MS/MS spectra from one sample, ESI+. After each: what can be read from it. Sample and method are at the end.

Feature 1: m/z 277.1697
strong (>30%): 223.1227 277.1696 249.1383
Composition C19H21N2+; not identified further.
Peak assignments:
- 277.1696: precursor
- 249.1383: C17H17N2+ loss of C2H4
- 223.1227: C15H15N2+ loss of C4H6

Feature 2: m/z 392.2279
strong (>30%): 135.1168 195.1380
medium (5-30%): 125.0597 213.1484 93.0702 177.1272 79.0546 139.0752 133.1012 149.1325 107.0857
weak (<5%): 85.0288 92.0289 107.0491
[M+NH4]+, C18H30O8, CCC=CCC1C(CC(=O)O)CCC1OC1OC(CO)C(O)C(O)C1O, 2-[2-[(Z)-pent-2-enyl]-3-[3,4,5-trihydroxy-6-(hydroxymethyl)oxan-2-yl]oxycyclopentyl]acetic acid [level 2] A positional isomer or stereoisomer could give the same spectrum.
Peak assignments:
- 213.1484: C12H21O3+ loss of C6H13NO5
- 195.1380: C12H19O2+ loss of C6H15NO6
- 177.1272: C12H17O+
- 149.1325: C11H17+
- 139.0752: C8H11O2+
- 135.1168: C10H15+
- 133.1012: C10H13+
- 125.0597: C7H9O2+
- 107.0857: C8H11+
- 107.0491: C7H7O+
- 93.0702: C7H9+
- 85.0288: C4H5O2+
- 79.0546: C6H7+

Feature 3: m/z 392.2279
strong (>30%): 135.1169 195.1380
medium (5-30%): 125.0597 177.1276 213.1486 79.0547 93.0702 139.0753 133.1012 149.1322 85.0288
Level 2: 2-[2-[(Z)-pent-2-enyl]-3-[3,4,5-trihydroxy-6-(hydroxymethyl)oxan-2-yl]oxycyclopentyl]acetic acid | C18H30O8 | [M+NH4]+ | CCC=CCC1C(CC(=O)O)CCC1OC1OC(CO)C(O)C(O)C1O A positional isomer or stereoisomer could give the same spectrum.
Peak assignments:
- 213.1486: C12H21O3+ loss of C6H13NO5
- 195.1380: C12H19O2+ loss of C6H15NO6
- 177.1276: C12H17O+
- 149.1322: C11H17+
- 139.0753: C8H11O2+
- 135.1169: C10H15+
- 133.1012: C10H13+
- 125.0597: C7H9O2+
- 93.0702: C7H9+
- 85.0288: C4H5O2+
- 79.0547: C6H7+

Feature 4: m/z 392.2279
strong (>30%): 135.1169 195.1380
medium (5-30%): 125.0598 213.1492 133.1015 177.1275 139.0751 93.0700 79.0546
Neutral formula C18H30O8 ([M+NH4]+); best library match 2-[2-[(Z)-pent-2-enyl]-3-[3,4,5-trihydroxy-6-(hydroxymethyl)oxan-2-yl]oxycyclopentyl]acetic acid, SMILES CCC=CCC1C(CC(=O)O)CCC1OC1OC(CO)C(O)C(O)C1O. Isomers are not excluded.
Peak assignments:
- 213.1492: C12H21O3+ loss of C6H13NO5
- 195.1380: C12H19O2+ loss of C6H15NO6
- 177.1275: C12H17O+
- 139.0751: C8H11O2+
- 135.1169: C10H15+
- 133.1015: C10H13+
- 125.0598: C7H9O2+

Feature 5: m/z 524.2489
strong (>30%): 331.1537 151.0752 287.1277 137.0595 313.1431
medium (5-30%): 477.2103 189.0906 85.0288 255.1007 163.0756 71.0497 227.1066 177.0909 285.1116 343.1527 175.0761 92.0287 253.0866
Tentative: Icariside E4 (C26H34O10, [M+NH4]+), COc1cc(C2Oc3c(OC)cc(CCCO)cc3C2CO)ccc1OC1OC(C)C(O)C(O)C1O, or a close isomer.
Peak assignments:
- 331.1537: C19H23O5+ loss of C7H15NO5
- 313.1431: C19H21O4+
- 287.1277: C17H19O4+
- 285.1116: C17H17O4+
- 255.1007: C16H15O3+
- 253.0866: C16H13O3+
- 227.1066: C15H15O2+
- 189.0906: C12H13O2+
- 177.0909: C11H13O2+
- 163.0756: C10H11O2+
- 151.0752: C9H11O2+
- 137.0595: C8H9O2+
- 85.0288: C4H5O2+
- 71.0497: C4H7O+

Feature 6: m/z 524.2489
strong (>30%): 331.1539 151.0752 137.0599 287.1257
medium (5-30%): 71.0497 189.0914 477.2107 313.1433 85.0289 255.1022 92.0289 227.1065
Level 3: C26H34O10 | [M+NH4]+ | Icariside E4 or isomer | OCC1c2cc(CCCO)cc(OC)c2OC1c1ccc(OC2OC(C)C(O)C(O)C2O)c(OC)c1.
Peak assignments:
- 477.2107: C25H33O9+ loss of CH5NO
- 331.1539: C19H23O5+ loss of C7H15NO5
- 313.1433: C19H21O4+
- 255.1022: C16H15O3+
- 227.1065: C15H15O2+
- 189.0914: C12H13O2+
- 151.0752: C9H11O2+
- 137.0599: C8H9O2+
- 85.0289: C4H5O2+
- 71.0497: C4H7O+

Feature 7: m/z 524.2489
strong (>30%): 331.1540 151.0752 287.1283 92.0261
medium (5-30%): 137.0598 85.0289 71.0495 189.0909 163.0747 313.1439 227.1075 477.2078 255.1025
C26H34O10, [M+NH4]+: Icariside E4 or an isomer (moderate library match). OC1C(Oc2ccc(C3Oc4c(OC)cc(CCCO)cc4C3CO)cc2OC)OC(C)C(O)C1O.
Peak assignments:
- 331.1540: C19H23O5+ loss of C7H15NO5
- 313.1439: C19H21O4+
- 287.1283: C17H19O4+
- 255.1025: C16H15O3+
- 227.1075: C15H15O2+
- 189.0909: C12H13O2+
- 163.0747: C10H11O2+
- 151.0752: C9H11O2+
- 137.0598: C8H9O2+
- 85.0289: C4H5O2+
- 71.0495: C4H7O+

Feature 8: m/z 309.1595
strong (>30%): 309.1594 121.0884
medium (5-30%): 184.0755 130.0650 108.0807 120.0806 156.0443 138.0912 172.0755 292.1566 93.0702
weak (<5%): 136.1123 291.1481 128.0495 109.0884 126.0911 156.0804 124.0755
Precursor ion composition C19H21N2O2+; no structure assigned.
Peak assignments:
- 309.1594: precursor
- 292.1566: C19H20N2O+•
- 184.0755: C12H10NO+ loss of C7H11NO
- 172.0755: C11H10NO+ loss of C8H11NO
- 156.0804: C11H10N+ loss of C8H11NO2
- 156.0443: C10H6NO+ loss of C9H15NO
- 138.0912: C8H12NO+ loss of C11H9NO
- 136.1123: C9H14N+ loss of C10H7NO2
- 130.0650: C9H8N+ loss of C10H13NO2
- 128.0495: C9H6N+ loss of C10H15NO2
- 126.0911: C7H12NO+ loss of C12H9NO
- 124.0755: C7H10NO+ loss of C12H11NO
- 121.0884: C8H11N+•
- 120.0806: C8H10N+ loss of C11H11NO2
- 108.0807: C7H10N+
- 93.0702: C7H9+

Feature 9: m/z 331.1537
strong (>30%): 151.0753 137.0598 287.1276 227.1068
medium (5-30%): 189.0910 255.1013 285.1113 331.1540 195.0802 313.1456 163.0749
Composition C19H23O5+; not identified further.
Peak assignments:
- 331.1540: precursor
- 287.1276: C17H19O4+ loss of C2H4O
- 285.1113: C17H17O4+ loss of C2H6O
- 255.1013: C16H15O3+ loss of C3H8O2
- 227.1068: C15H15O2+ loss of C4H8O3
- 195.0802: C14H11O+ loss of C5H12O4
- 189.0910: C12H13O2+ loss of C7H10O3
- 163.0749: C10H11O2+ loss of C9H12O3
- 151.0753: C9H11O2+ loss of C10H12O3
- 137.0598: C8H9O2+ loss of C11H14O3

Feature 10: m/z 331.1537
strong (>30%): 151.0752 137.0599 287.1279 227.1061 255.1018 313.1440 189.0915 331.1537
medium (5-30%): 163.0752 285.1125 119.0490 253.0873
Composition C19H23O5+; not identified further.
Peak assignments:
- 331.1537: precursor
- 313.1440: C19H21O4+ loss of H2O
- 287.1279: C17H19O4+ loss of C2H4O
- 285.1125: C17H17O4+ loss of C2H6O
- 255.1018: C16H15O3+ loss of C3H8O2
- 227.1061: C15H15O2+ loss of C4H8O3
- 189.0915: C12H13O2+ loss of C7H10O3
- 163.0752: C10H11O2+ loss of C9H12O3
- 151.0752: C9H11O2+ loss of C10H12O3
- 137.0599: C8H9O2+ loss of C11H14O3
- 119.0490: C8H7O+

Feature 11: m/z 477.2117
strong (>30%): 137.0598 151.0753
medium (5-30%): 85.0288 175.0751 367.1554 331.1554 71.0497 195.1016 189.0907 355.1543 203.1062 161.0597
Composition C25H33O9+; not identified further.
Peak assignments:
- 355.1543: C21H23O5+ loss of C4H10O4
- 203.1062: C13H15O2+
- 195.1016: C11H15O3+
- 189.0907: C12H13O2+
- 175.0751: C11H11O2+
- 161.0597: C10H9O2+
- 151.0753: C9H11O2+
- 137.0598: C8H9O2+
- 85.0288: C4H5O2+
- 71.0497: C4H7O+

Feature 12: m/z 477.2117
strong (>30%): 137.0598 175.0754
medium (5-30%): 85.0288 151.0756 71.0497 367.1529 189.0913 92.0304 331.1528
Composition C25H33O9+; not identified further.
Peak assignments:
- 367.1529: C22H23O5+ loss of C3H10O4
- 189.0913: C12H13O2+
- 175.0754: C11H11O2+
- 151.0756: C9H11O2+
- 137.0598: C8H9O2+
- 85.0288: C4H5O2+
- 71.0497: C4H7O+

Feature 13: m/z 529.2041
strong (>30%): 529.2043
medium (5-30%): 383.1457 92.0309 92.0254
Composition C26H34NaO10+; not identified further.
Peak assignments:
- 529.2043: precursor
- 383.1457: C20H24NaO6+ loss of C6H10O4
- 92.0254: C6H4O+•

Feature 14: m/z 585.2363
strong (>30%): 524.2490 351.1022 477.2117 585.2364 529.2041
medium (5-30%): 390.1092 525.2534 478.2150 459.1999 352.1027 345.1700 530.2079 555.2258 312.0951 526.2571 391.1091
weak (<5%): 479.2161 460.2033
Unassigned.

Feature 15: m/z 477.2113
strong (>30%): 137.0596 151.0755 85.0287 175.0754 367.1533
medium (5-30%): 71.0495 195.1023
Composition C25H33O9+; not identified further.
Peak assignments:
- 367.1533: C22H23O5+ loss of C3H10O4
- 195.1023: C11H15O3+
- 175.0754: C11H11O2+
- 151.0755: C9H11O2+
- 137.0596: C8H9O2+
- 85.0287: C4H5O2+
- 71.0495: C4H7O+

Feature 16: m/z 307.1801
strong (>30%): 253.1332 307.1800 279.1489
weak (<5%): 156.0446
Composition C20H23N2O+; not identified further. Possibly formed in the source.
Peak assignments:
- 307.1800: precursor
- 279.1489: C18H19N2O+ loss of C2H4
- 253.1332: C16H17N2O+ loss of C4H6
- 156.0446: C10H6NO+ loss of C10H17N

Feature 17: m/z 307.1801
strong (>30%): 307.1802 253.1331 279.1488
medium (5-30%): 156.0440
Composition C20H23N2O+; not identified further. Possibly formed in the source.
Peak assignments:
- 307.1802: precursor
- 279.1488: C18H19N2O+ loss of C2H4
- 253.1331: C16H17N2O+ loss of C4H6
- 156.0440: C10H6NO+ loss of C10H17N

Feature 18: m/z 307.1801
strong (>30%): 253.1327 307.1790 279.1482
Composition C20H23N2O+; not identified further. Possibly formed in the source.
Peak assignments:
- 307.1790: precursor
- 279.1482: C18H19N2O+ loss of C2H4
- 253.1327: C16H17N2O+ loss of C4H6

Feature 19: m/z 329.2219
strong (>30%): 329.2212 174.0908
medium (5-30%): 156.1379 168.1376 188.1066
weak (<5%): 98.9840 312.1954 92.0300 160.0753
Composition C20H29N2O2+; not identified further. Class: Indoles and derivatives.
Peak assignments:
- 329.2212: precursor
- 312.1954: C20H26NO2+ loss of NH3
- 188.1066: C12H14NO+ loss of C8H15NO
- 174.0908: C11H12NO+ loss of C9H17NO
- 168.1376: C10H18NO+ loss of C10H11NO
- 160.0753: C10H10NO+ loss of C10H19NO
- 156.1379: C9H18NO+ loss of C11H11NO

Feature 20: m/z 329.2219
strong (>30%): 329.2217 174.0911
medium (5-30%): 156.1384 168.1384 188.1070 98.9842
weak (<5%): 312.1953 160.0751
Composition C20H29N2O2+; not identified further.
Peak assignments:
- 329.2217: precursor
- 312.1953: C20H26NO2+ loss of NH3
- 188.1070: C12H14NO+ loss of C8H15NO
- 174.0911: C11H12NO+ loss of C9H17NO
- 168.1384: C10H18NO+ loss of C10H11NO
- 160.0751: C10H10NO+ loss of C10H19NO
- 156.1384: C9H18NO+ loss of C11H11NO

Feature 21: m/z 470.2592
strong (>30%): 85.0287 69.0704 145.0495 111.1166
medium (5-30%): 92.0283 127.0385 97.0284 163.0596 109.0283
C20H40NO11+; most likely C20H36O11 as [M+NH4]+. No structure assigned.
Peak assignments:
- 163.0596: C6H11O5+
- 145.0495: C6H9O4+
- 127.0385: C6H7O3+
- 111.1166: C8H15+
- 109.0283: C6H5O2+
- 97.0284: C5H5O2+
- 85.0287: C4H5O2+
- 69.0704: C5H9+

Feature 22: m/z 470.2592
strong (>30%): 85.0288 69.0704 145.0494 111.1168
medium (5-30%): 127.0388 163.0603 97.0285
C20H40NO11+; most likely C20H36O11 as [M+NH4]+. No structure assigned.
Peak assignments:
- 163.0603: C6H11O5+
- 145.0494: C6H9O4+
- 127.0388: C6H7O3+
- 111.1168: C8H15+
- 97.0285: C5H5O2+
- 85.0288: C4H5O2+
- 69.0704: C5H9+

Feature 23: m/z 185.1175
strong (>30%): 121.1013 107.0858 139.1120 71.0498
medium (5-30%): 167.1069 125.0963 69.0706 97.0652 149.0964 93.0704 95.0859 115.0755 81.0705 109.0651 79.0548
Composition C10H17O3+; not identified further.
Peak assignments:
- 167.1069: C10H15O2+ loss of H2O
- 149.0964: C10H13O+ loss of 2 H2O
- 139.1120: C9H15O+ loss of CH2O2
- 125.0963: C8H13O+ loss of C2H4O2
- 121.1013: C9H13+ loss of CH2O2 + H2O
- 115.0755: C6H11O2+ loss of C4H6O
- 109.0651: C7H9O+ loss of C3H8O2
- 107.0858: C8H11+ loss of C2H6O3
- 97.0652: C6H9O+ loss of C4H8O2
- 95.0859: C7H11+ loss of C3H6O3
- 93.0704: C7H9+ loss of C3H8O3
- 81.0705: C6H9+ loss of C4H8O3
- 79.0548: C6H7+ loss of C4H10O3
- 71.0498: C4H7O+ loss of C6H10O2
- 69.0706: C5H9+ loss of C5H8O3

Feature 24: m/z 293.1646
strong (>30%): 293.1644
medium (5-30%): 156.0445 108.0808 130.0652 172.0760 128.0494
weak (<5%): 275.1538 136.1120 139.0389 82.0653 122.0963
Composition C19H21N2O+; not identified further. Possibly formed in the source.
Peak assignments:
- 293.1644: precursor
- 275.1538: C19H19N2+ loss of H2O
- 172.0760: C11H10NO+ loss of C8H11N
- 156.0445: C10H6NO+ loss of C9H15N
- 136.1120: C9H14N+ loss of C10H7NO
- 130.0652: C9H8N+ loss of C10H13NO
- 128.0494: C9H6N+ loss of C10H15NO
- 122.0963: C8H12N+ loss of C11H9NO
- 108.0808: C7H10N+ loss of C12H11NO
- 82.0653: C5H8N+

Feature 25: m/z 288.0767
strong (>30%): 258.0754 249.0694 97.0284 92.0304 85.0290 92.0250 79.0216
No annotation.

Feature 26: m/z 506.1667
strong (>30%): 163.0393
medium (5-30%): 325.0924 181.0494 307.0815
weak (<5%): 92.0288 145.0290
No annotation.

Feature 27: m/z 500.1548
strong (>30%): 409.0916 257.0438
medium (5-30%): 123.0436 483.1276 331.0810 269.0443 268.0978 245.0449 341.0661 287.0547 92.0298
C25H26NO10+; most likely C25H22O10 as [M+NH4]+. No structure assigned.
Possible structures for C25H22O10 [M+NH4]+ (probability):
- catiguanin A, COC(=O)CC1c2cc(O)c(O)cc2Oc2cc(O)c3c(c21)OC(c1ccc(O)c(O)c1)C(O)C3 0.31
- none of these 0.69
Peak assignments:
- 483.1276: C25H23O10+ loss of NH3
- 409.0916: C22H17O8+ loss of C3H9NO2
- 341.0661: C18H13O7+ loss of C7H13NO3
- 331.0810: C17H15O7+ loss of C8H11NO3
- 287.0547: C15H11O6+
- 269.0443: C15H9O5+
- 268.0978: C16H14NO3+
- 257.0438: C14H9O5+
- 245.0449: C13H9O5+
- 123.0436: C7H7O2+

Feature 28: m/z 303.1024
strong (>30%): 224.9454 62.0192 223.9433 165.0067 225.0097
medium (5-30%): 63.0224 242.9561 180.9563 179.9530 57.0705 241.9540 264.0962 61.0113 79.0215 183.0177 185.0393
Unknown.

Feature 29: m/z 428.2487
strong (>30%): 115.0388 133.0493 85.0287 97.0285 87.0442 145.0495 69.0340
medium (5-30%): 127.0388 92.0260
C18H38NO10+; most likely C18H34O10 as [M+NH4]+. No structure assigned.
Peak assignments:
- 145.0495: C6H9O4+
- 133.0493: C5H9O4+
- 127.0388: C6H7O3+
- 115.0388: C5H7O3+
- 97.0285: C5H5O2+
- 92.0260: C6H4O+•
- 87.0442: C4H7O2+
- 85.0287: C4H5O2+
- 69.0340: C4H5O+
